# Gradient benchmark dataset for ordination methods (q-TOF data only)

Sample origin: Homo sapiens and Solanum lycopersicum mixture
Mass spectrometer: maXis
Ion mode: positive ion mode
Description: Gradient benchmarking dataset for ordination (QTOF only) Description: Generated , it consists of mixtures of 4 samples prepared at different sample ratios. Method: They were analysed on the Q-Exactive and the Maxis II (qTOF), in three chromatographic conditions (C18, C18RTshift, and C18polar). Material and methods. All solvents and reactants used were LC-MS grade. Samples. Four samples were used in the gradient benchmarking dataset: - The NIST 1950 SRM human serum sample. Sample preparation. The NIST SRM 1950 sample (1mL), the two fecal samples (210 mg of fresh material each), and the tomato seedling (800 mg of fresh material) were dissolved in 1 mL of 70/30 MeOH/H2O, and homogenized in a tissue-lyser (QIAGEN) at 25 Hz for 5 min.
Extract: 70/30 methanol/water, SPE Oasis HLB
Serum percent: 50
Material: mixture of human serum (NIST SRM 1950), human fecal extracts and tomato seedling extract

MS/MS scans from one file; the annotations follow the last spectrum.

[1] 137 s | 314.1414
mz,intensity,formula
103.0564,13,
117.0336,11,C8H5O+
121.0650,30,C8H9O+
122.0697,8,
134.0359,6,
145.0287,69,C9H5O2+
149.0623,19,
177.0548,100,C10H9O3+
194.0828,6,
290.8897,5,
[2] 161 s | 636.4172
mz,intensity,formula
149.0958,14,C10H13O+
161.1331,12,C12H17+
255.2114,53,C19H27+
256.2183,14,C19H28+•
435.2732,30,C25H39O6+
436.2812,12,C25H40O6+•
547.3641,13,C32H51O7+ (loss of C3H7NO2)
576.3887,100,C33H54NO7+ (loss of C2H4O2)
577.3943,38,
618.4036,11,C35H56NO8+ (loss of H2O)
[3] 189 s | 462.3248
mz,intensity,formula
237.1646,6,C18H21+
255.1774,8,
273.1846,24,C18H25O2+
283.1662,7,
301.1813,19,C19H25O3+
302.1826,8,
319.1938,9,
444.3115,14,C27H42NO4+ (loss of H2O)
445.3156,7,
462.3230,100,C27H44NO5+ (precursor)
[4] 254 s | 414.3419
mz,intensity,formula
157.1014,9,C12H13+
159.1174,6,C12H15+
175.1102,5,
253.1955,23,C19H25+
254.1975,5,
271.2061,16,C19H27O+
396.3270,21,C27H42NO+ (loss of H2O)
397.3275,5,
412.3229,4,
414.3368,100,C27H44NO2+ (precursor)
[5] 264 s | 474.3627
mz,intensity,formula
149.0965,23,C10H13O+
161.1326,45,C12H17+
255.2118,26,C19H27+
273.2214,100,C19H29O+
274.2262,22,
385.3119,30,C26H41O2+ (loss of C3H7NO2)
414.3366,82,C27H44NO2+ (loss of C2H4O2)
415.3381,23,
456.3419,16,
474.3579,29,C29H48NO4+ (precursor)
[6] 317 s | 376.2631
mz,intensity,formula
125.0711,5,C6H9N2O+
208.1436,8,
209.1282,33,C11H17N2O2+
218.1279,11,
275.1774,14,C16H23N2O2+
292.2022,32,C16H26N3O2+ (loss of C5H8O)
293.1873,17,C16H25N2O3+ (loss of C5H9N)
302.1859,36,C17H24N3O2+ (loss of C4H10O)
303.1882,7,
376.2598,100,C21H34N3O3+ (precursor)
[7] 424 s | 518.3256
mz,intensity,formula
104.1076,33,C5H14NO+
146.9825,22,C2H5NaO4P+
184.0747,7,
313.2739,27,C19H37O3+
314.2773,6,
459.2485,100,C21H41NaO7P+ (loss of C3H9N)
460.2525,24,
461.2521,4,
478.3290,5,
518.3209,11,C24H50NNaO7P+ (precursor)
[8] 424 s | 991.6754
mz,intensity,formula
104.1078,8,C5H14NO+
184.0737,20,C5H15NO4P+
478.3294,5,C24H49NO6P+
496.3400,100,C24H51NO7P+
497.3435,25,
498.3461,4,
991.6685,14,C48H101N2O14P2+ (precursor)
[9] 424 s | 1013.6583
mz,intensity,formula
104.1075,28,C5H14NO+
459.2483,36,
460.2528,8,
496.3393,4,
510.3564,3,
518.3215,100,
519.3248,26,
520.3282,5,
1011.1388,2,
1013.6499,13,C48H100N2NaO14P2+ (precursor)
[10] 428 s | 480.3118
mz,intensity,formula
95.0882,17,
97.1006,9,C7H13+
107.0883,9,
121.0952,7,
135.1165,11,C10H15+
184.0740,9,C5H15NO4P+
308.2992,8,
339.2902,100,C21H39O3+
340.2920,25,
456.4254,11,
[11] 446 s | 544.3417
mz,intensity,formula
104.1075,37,C5H14NO+
146.9825,22,C2H5NaO4P+
184.0731,32,
240.1017,4,
339.2896,19,C21H39O3+
340.2909,6,
485.2645,100,C23H43NaO7P+ (loss of C3H9N)
486.2684,31,
487.2676,6,
544.3372,10,C26H52NNaO7P+ (precursor)
[12] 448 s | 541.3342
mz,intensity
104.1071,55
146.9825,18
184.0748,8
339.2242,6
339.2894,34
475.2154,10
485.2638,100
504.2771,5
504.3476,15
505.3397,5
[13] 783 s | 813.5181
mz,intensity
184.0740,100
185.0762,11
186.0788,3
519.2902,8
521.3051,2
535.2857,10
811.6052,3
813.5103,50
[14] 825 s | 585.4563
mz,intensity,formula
121.1021,22,C9H13+
133.1007,27,C10H13+
135.1170,22,C10H15+
147.1170,21,C11H15+
149.1312,26,
215.1793,22,C16H23+
233.1909,21,C16H25O+
307.2264,31,C19H31O3+
567.4456,27,
585.4501,100,C37H61O5+ (precursor)
[15] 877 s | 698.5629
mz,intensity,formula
184.0732,11,C9H12O4+•
250.2531,8,C17H32N+
256.2635,3,
262.2538,100,C18H32N+
263.2572,21,
280.2627,14,
281.2663,4,
500.4883,4,
518.4946,12,C34H64NO2+
681.5506,4,
[16] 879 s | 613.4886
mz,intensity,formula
121.1010,12,C9H13+
135.1156,15,
147.1177,16,C11H15+
173.1340,13,
259.2064,16,C18H27O+
261.2228,22,C18H29O+
335.2575,34,C21H35O3+
337.2734,14,C21H37O3+
595.4712,17,C39H63O4+ (loss of H2O)
613.4839,100,C39H65O5+ (precursor)
[17] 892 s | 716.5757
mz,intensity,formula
252.2682,20,C17H34N+
264.2681,100,C18H34N+
265.2718,17,
272.2600,3,
282.2778,11,
506.4930,5,C33H64NO2+
518.4944,13,C34H64NO2+
519.4938,5,C38H63+
520.5038,4,
536.5034,7,C34H66NO3+
[18] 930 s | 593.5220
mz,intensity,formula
95.0864,8,C7H11+
175.1517,9,
239.2375,8,C16H31O+
263.2385,18,C18H31O+
310.3070,9,
313.2737,100,C19H37O3+
314.2782,19,
337.2730,41,C21H37O3+
338.2814,12,
575.4968,16,
[19] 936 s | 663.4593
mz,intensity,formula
383.1378,12,
439.2029,47,C26H32O4P+
440.2097,13,
495.2652,100,C30H40O4P+
496.2700,31,
551.3292,47,C34H48O4P+
552.3300,15,
607.3914,23,C38H56O4P+ (loss of C4H8)
608.3973,9,
663.4564,7,C42H64O4P+ (precursor)
[20] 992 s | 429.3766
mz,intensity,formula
137.0973,7,C9H13O+
149.0970,11,C10H13O+
163.1133,11,
164.0832,12,C10H12O2+•
165.0912,100,C10H13O2+
166.0949,11,
177.0912,19,C11H13O2+
191.1068,16,C12H15O2+
205.1226,20,C13H17O2+
219.1381,10,C14H19O2+

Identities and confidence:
1 (314.1414): Composition C18H20NO4+; not identified further. Class: Phenols.
2 (636.4172): Ion C35H58NO9+, likely [M+H]+ of C35H57NO9; structure open. Class: Steroids and steroid derivatives. (p = 0.93).
Ranked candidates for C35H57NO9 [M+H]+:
  19% CC(=O)OC1CC(C)CNC12OC1CC3C4CCC5CC(OC6OC(CO)C(O)C(O)C6O)CCC5(C)C4CCC3(C)C1C2C (in silico)
  81% something else
3 (462.3248): Composition C27H44NO5+; not identified further. (p = 0.96)
4 (414.3419): [M+H]+ of C27H43NO2: Solasodine, CC1CCC2(NC1)OC1CC3C4CC=C5CC(O)CCC5(C)C4CCC3(C)C1C2C, or an isomer much like it. Class: Steroids and steroid derivatives. (p = 0.94).
Ranked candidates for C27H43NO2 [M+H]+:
  37% Solasodine, CC1CCC2(NC1)OC1CC3C4CC=C5CC(O)CCC5(C)C4CCC3(C)C1C2C
  5% CC1=C(CCC(C)CN)OC2CC3C4CC=C5CC(O)CCC5(C)C4CCC3(C)C12
  3% CC1CCC2(NC1)OC1CC3C4CC=C5CC(O)CCC5(C)C4CCC3C1(C)C2C
  3% CC1CCC2(NC1)OC1CC3C4CCC5CCC=C(O)C5(C)C4CCC3(C)C1C2C
  52% something else
5 (474.3627): Composition C29H48NO4+; not identified further. Class: Steroids and steroid derivatives. (p = 0.99)
6 (376.2631): Composition C21H34N3O3+; not identified further. Class: Benzene and substituted derivatives.
7 (518.3256): Tentative: LPC 16:0 (C24H50NO7P, [M+Na]+). Class: lysophosphatidylcholine. May be an in-source fragment of 9.
8 (991.6754): Composition C48H101N2O14P2+; not identified further. Class: Glycerophospholipids.
9 (1013.6583): Composition C48H100N2NaO14P2+; not identified further. Class: Glycerophospholipids.
10 (480.3118): Composition C23H47NO7P+; not identified further. Class: Glycerophospholipids.
11 (544.3417): Ion C26H52NNaO7P+, likely [M+Na]+ of C26H52NO7P; structure open. Class: Glycerophospholipids.
12 (541.3342): Unassigned.
13 (813.5181): Unassigned.
14 (585.4563): Tentative composition C37H61O5+.
15 (698.5629): Ion C40H76NO8+, likely [M+H]+ of C40H75NO8; structure open. Class: Sphingolipids.
16 (613.4886): Ion C39H65O5+, likely [M+H]+ of C39H64O5; structure open. Class: Glycerolipids.
17 (716.5757): [M+H]+ of HexCer 34:1;O3, C40H77NO9.
18 (593.5220): Ion C37H69O5+, likely [M+H]+ of C37H68O5; structure open. Class: Glycerolipids. (p = 0.93)
19 (663.4593): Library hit: Tris(2,4-di-tert-butylphenyl)phosphate; C42H63O4P; [M+H]+; CC(C)(C)c1ccc(OP(=O)(Oc2ccc(C(C)(C)C)cc2C(C)(C)C)Oc2ccc(C(C)(C)C)cc2C(C)(C)C)c(C(C)(C)C)c1. (Organic acids and derivatives / Organic phosphoric acids and derivatives)
20 (429.3766): Composition C29H49O2+; not identified further. Class: Prenol lipids. (p = 0.98).
Ranked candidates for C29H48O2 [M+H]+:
  26% Cc1c(C)c2c(c(C)c1O)CCC(C)(C=CCC(C)CCCC(C)CCCC(C)C)O2
  74% something else
